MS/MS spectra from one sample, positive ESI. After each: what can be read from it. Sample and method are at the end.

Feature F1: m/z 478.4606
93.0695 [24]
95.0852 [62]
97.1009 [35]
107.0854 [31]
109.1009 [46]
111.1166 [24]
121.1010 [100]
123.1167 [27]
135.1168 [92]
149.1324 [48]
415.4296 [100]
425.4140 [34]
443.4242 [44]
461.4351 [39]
Peaks explained: 415.4296 C30H55+, 135.1168 C10H15+, 121.1010 C9H13+, 95.0852 C7H11+. The ion is C31H60NO2+. Estimated probability 0.99. Elutes at 54.4 min.

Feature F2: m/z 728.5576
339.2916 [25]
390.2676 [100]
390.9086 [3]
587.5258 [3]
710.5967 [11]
[M+H]+ of PE O-36:3, C41H78NO7P. Estimated probability 0.90. Elutes at 57.9 min.

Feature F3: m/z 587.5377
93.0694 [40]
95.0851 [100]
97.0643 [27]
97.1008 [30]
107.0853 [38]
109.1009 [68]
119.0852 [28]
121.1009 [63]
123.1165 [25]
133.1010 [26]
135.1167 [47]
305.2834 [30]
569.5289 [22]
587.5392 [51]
Fragment formulas: 109.1009 C8H13+, 95.0851 C7H11+. Ion formula probably C39H71O3+. Estimated probability 0.71. Elutes at 58.1 min.

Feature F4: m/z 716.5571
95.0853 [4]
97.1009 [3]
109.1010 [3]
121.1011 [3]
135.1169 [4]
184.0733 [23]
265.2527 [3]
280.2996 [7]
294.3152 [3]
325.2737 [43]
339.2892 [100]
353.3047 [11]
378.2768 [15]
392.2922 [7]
Assigned ions: 339.2892 C21H39O3+, 325.2737 C20H37O3+. Ion C40H79NO7P+, likely [M+H]+ of C40H78NO7P; structure open. Class: Glycerophospholipids. Estimated probability 0.99. Elutes at 59.7 min.

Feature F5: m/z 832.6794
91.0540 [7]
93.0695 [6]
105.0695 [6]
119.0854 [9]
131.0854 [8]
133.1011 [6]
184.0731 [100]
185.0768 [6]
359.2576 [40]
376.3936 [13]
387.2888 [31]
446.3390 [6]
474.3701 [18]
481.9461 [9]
Fragment formulas: 474.3701 C26H53NO4P+, 387.2888 C25H39O3+, 359.2576 C23H35O3+, 184.0731 C5H15NO4P+. Lipid: PC 39:0 (C47H94NO8P, [M+H]+). Elutes at 62.1 min.

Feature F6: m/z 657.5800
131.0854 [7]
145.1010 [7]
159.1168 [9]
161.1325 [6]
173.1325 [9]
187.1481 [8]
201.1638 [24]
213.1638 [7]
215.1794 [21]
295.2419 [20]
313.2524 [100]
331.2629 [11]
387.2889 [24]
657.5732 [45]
Assigned ions: 313.2524 C22H33O+, 201.1638 C15H21+. The ion is C43H77O4+. Class: Glycerolipids. Estimated probability 1.00. Elutes at 64.1 min.

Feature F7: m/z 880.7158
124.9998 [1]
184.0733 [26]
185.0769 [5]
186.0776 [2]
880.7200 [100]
[M+H]+ of PC O-44:4, C52H98NO7P. Estimated probability 1.00. Elutes at 65.1 min.

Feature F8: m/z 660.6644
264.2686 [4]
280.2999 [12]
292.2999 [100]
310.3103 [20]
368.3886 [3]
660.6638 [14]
Assigned ions: 310.3103 C20H40NO+, 292.2999 C20H38N+. The ion is C44H86NO2+. Class: Sphingolipids. Estimated probability 1.00. Elutes at 66.9 min.

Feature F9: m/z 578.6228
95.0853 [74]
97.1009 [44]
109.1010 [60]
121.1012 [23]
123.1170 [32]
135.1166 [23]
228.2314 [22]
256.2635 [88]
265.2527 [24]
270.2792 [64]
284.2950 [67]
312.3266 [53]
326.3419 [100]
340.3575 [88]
Main product ions: 340.3575 C22H46NO+, 326.3419 C21H44NO+, 256.2635 C16H34NO+. Ion C39H80NO+, likely [M+H]+ of C39H79NO; structure open. Class: Fatty Acyls. Estimated probability 0.97. Elutes at 67.7 min.
Chance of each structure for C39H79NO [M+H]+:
  N-octadecylhenicosanamide, CCCCCCCCCCCCCCCCCCCCC(=O)NCCCCCCCCCCCCCCCCCC (15%)
  nonatriacontanamide, CCCCCCCCCCCCCCCCCCCCCCCCCCCCCCCCCCCCCCC(N)=O (9%)
  not listed (76%)

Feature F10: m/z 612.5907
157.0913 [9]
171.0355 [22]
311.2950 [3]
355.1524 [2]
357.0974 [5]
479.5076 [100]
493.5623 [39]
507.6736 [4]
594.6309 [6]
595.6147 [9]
The ion is C38H78NO4+. Estimated probability 0.92. Elutes at 68.4 min.

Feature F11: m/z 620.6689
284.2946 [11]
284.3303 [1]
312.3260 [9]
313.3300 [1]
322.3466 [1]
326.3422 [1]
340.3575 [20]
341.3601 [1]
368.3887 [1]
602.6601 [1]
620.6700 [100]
Main product ions: 340.3575 C22H46NO+, 312.3260 C20H42NO+, 284.3303 C19H42N+, 284.2946 C18H38NO+. Ion formula probably C42H86NO+. Estimated probability 0.67. Elutes at 69.4 min.
Chance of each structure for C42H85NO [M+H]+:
  N-icosyldocosanamide, CCCCCCCCCCCCCCCCCCCCCC(=O)NCCCCCCCCCCCCCCCCCCCC (30%)
  N-docosylicosanamide, CCCCCCCCCCCCCCCCCCCCCCNC(=O)CCCCCCCCCCCCCCCCCCC (12%)
  N-tetracosyloctadecanamide, CCCCCCCCCCCCCCCCCCCCCCCCNC(=O)CCCCCCCCCCCCCCCCC (6%)
  not listed (52%)

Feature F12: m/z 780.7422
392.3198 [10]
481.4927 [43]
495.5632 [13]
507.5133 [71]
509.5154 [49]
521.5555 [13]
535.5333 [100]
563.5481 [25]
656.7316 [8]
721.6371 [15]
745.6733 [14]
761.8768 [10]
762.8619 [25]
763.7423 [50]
The ion is C49H98NO5+. Estimated probability 0.94. Elutes at 71.0 min.

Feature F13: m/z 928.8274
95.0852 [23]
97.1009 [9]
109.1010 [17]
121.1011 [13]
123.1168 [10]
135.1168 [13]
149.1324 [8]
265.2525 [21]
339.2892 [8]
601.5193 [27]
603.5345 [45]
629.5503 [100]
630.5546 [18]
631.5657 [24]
Fragment formulas: 631.5657 C41H75O4+, 629.5503 C41H73O4+, 603.5345 C39H71O4+, 601.5193 C39H69O4+, 265.2525 C18H33O+, 95.0852 C7H11+. [M+NH4]+ of TG 56:4, C59H106O6 (rule-based lipid annotation). Elutes at 71.3 min.

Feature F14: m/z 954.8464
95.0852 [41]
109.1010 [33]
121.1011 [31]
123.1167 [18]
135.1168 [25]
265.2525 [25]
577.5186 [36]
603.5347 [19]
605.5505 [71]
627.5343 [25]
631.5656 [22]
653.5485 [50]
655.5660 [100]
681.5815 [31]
Peaks explained: 655.5660 C43H75O4+, 653.5485 C43H73O4+, 605.5505 C39H73O4+. Level 3: TG 58:5 | C61H108O6 | [M+NH4]+. Elutes at 71.6 min.

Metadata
Organism: Homo sapiens
MS platform: LTQ Orbitrap Velos
Run details: treatment: mock infection; method: lipidomics, positive mode; time: 24 hours; material: Calu-3 2B4 cells
Dataset: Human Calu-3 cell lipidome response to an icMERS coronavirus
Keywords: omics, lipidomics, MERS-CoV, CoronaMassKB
